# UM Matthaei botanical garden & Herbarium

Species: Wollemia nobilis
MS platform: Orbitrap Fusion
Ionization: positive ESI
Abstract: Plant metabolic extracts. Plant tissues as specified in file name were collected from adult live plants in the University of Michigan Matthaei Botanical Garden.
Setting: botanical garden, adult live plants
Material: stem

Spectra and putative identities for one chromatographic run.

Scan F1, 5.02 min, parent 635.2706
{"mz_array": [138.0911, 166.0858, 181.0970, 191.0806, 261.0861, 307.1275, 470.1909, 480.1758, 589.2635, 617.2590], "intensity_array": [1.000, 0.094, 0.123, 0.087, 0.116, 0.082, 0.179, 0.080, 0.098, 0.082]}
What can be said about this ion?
Likely formula C33H38N4O9 ([M+H]+, ion C33H39N4O9+). Likely class: Tetrapyrroles and derivatives.
Fragment ions: m/z 138.0911 C8H12NO+; m/z 166.0858 C9H12NO2+; m/z 181.0970 C9H13N2O2+; m/z 191.0806 C10H11N2O2+; m/z 261.0861 C13H13N2O4+; m/z 307.1275 C15H19N2O5+; m/z 470.1909 C24H28N3O7+; m/z 480.1758 C25H26N3O7+; m/z 589.2635 C32H37N4O7+ loss of CH2O2; m/z 617.2590 C33H37N4O8+ loss of H2O

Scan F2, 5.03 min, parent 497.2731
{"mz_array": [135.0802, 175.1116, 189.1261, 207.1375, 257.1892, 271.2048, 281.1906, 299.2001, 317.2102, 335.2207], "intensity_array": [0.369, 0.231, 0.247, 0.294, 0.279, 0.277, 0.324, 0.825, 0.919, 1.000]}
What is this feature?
The ion is C26H41O9+.
Fragment ions: m/z 135.0802 C9H11O+; m/z 175.1116 C12H15O+; m/z 207.1375 C13H19O2+; m/z 257.1892 C18H25O+; m/z 271.2048 C19H27O+; m/z 299.2001 C20H27O2+; m/z 317.2102 C20H29O3+; m/z 335.2207 C20H31O4+

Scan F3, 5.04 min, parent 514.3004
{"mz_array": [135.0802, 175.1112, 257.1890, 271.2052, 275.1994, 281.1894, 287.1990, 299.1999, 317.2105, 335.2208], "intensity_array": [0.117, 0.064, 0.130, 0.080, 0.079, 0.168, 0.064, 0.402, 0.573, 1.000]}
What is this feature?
Likely formula C26H40O9 ([M+NH4]+, ion C26H44NO9+).
Fragment ions: m/z 135.0802 C9H11O+; m/z 175.1112 C12H15O+; m/z 257.1890 C18H25O+; m/z 271.2052 C19H27O+; m/z 275.1994 C18H27O2+; m/z 281.1894 C20H25O+; m/z 287.1990 C19H27O2+; m/z 317.2105 C20H29O3+; m/z 335.2208 C20H31O4+

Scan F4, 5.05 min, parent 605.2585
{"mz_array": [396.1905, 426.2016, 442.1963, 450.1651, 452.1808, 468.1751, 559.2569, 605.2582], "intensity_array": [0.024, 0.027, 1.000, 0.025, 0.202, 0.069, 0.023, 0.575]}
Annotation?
Unassigned.

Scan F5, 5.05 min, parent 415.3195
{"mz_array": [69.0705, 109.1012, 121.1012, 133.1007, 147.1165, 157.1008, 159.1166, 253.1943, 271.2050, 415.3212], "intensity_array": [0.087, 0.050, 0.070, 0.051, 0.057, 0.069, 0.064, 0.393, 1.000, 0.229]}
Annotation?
Putatively diosgenin (C27H42O3, [M+H]+): CC1CCC2(OC1)OC1CC3C4CC=C5CC(O)CCC5(C)C4CCC3(C)C1C2C. Belongs to Lipids and lipid-like molecules / Prenol lipids.
Fragment ions: m/z 69.0705 C5H9+; m/z 109.1012 C8H13+; m/z 121.1012 C9H13+; m/z 133.1007 C10H13+; m/z 147.1165 C11H15+; m/z 157.1008 C12H13+; m/z 159.1166 C12H15+; m/z 253.1943 C19H25+; m/z 271.2050 C19H27O+; m/z 415.3212 C27H43O3+ precursor

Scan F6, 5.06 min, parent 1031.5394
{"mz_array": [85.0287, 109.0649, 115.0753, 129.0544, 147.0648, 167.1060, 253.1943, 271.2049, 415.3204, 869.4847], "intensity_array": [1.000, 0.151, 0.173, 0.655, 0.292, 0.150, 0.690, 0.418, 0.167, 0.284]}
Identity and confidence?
The ion is C51H83O21+. Likely class: Steroids and steroid derivatives.
Structure candidates, most likely first: Protodioscin, CC(CCC1(O)OC2CC3C4CC=C5CC(OC6OC(CO)C(OC7OC(C)C(O)C(O)C7O)C(O)C6OC6OC(C)C(O)C(O)C6O)CCC5(C)C4CCC3(C)C2C1C)COC1OC(CO)C(O)C(O)C1O as [M+H-H2O]+ (0.29); Pseudoprotodioscin, CC1=C(CCC(C)COC2OC(CO)C(O)C(O)C2O)OC2CC3C4CC=C5CC(OC6OC(CO)C(OC7OC(C)C(O)C(O)C7O)C(O)C6OC6OC(C)C(O)C(O)C6O)CCC5(C)C4CCC3(C)C12 as [M+H]+ (0.06); CC(CCC1(O)OC2CC3C4CC=C5CC(OC6OC(CO)C(O)C(OC7OC(C)C(O)C(O)C7O)C6OC6OC(C)C(O)C(O)C6O)CCC5(C)C4CCC3(C)C2C1C)COC1OC(CO)C(O)C(O)C1O as [M+H-H2O]+ (0.04); other (0.61)
Fragment ions: m/z 85.0287 C4H5O2+; m/z 109.0649 C7H9O+; m/z 115.0753 C6H11O2+; m/z 129.0544 C6H9O3+; m/z 147.0648 C6H11O4+; m/z 167.1060 C10H15O2+; m/z 253.1943 C19H25+; m/z 271.2049 C19H27O+; m/z 415.3204 C27H43O3+; m/z 869.4847 C45H73O16+

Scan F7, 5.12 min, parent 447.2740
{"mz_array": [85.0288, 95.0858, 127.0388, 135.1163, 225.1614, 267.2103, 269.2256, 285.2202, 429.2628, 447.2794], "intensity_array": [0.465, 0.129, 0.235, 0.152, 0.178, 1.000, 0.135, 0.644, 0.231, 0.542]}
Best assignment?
Unknown.

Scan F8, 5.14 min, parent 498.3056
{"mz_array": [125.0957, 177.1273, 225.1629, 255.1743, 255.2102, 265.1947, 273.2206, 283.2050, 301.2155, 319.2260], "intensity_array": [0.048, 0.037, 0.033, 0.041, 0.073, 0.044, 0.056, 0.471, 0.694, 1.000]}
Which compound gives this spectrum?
Likely formula C26H40O8 ([M+NH4]+, ion C26H44NO8+).
Fragment ions: m/z 125.0957 C8H13O+; m/z 255.1743 C18H23O+; m/z 255.2102 C19H27+; m/z 265.1947 C20H25+; m/z 273.2206 C19H29O+; m/z 301.2155 C20H29O2+; m/z 319.2260 C20H31O3+
